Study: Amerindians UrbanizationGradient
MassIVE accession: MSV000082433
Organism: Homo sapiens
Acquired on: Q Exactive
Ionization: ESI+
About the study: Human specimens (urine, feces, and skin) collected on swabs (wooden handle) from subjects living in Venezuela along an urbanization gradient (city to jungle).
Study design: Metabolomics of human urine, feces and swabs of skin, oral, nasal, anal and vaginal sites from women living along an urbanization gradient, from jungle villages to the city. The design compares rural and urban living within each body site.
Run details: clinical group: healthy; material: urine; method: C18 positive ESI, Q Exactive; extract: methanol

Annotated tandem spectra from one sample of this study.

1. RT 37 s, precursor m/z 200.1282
peak_mz = 79.0546; intensity = 0.721; ann = C6H7+,
peak_mz = 97.0650; intensity = 0.713; ann = C6H9O+,
peak_mz = 107.0493; intensity = 0.379; ann = C7H7O+,
peak_mz = 125.0599; intensity = 1.000; ann = C7H9O2+,
peak_mz = 128.1072; intensity = 0.462; ann = C7H14NO+,
peak_mz = 136.0737; intensity = 0.473,
peak_mz = 154.0864; intensity = 0.480; ann = C8H12NO2+,
peak_mz = 182.0815; intensity = 0.492,
peak_mz = 182.1176; intensity = 0.435; ann = C10H16NO2+,
peak_mz = 200.1280; intensity = 0.600; ann = C10H18NO3+ (precursor)
ID: Ion formula C10H18NO3+; adduct and structure open.

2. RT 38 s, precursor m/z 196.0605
peak_mz = 120.0446; intensity = 0.824; ann = C7H6NO+,
peak_mz = 121.0285; intensity = 1.000; ann = C7H5O2+,
peak_mz = 153.0548; intensity = 0.030
ID: Ion C9H10NO4+, likely [M+H]+ of C9H9NO4; structure open. Likely class: Benzene and substituted derivatives.
Ranked candidates for C9H9NO4 [M+H]+: Salicyluric acid, O=C(O)CNC(=O)c1ccccc1O 9% | 4-Hydroxyhippuric acid, O=C(O)CNC(=O)c1ccc(O)cc1 5% | m-Hydroxyhippuric acid, O=C(O)CNC(=O)c1cccc(O)c1 4% | not listed 82%

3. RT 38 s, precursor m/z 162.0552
peak_mz = 72.0812; intensity = 0.090,
peak_mz = 84.9599; intensity = 0.037,
peak_mz = 101.0791; intensity = 0.049,
peak_mz = 105.0337; intensity = 0.372; ann = C7H5O+,
peak_mz = 116.0166; intensity = 0.052,
peak_mz = 118.0653; intensity = 0.047; ann = C8H8N+,
peak_mz = 134.0602; intensity = 0.123; ann = C8H8NO+,
peak_mz = 139.9823; intensity = 0.035,
peak_mz = 144.0447; intensity = 0.199; ann = C9H6NO+,
peak_mz = 162.0553; intensity = 1.000; ann = C9H8NO2+ (precursor)
ID: Ion formula C9H8NO2+; adduct and structure open.
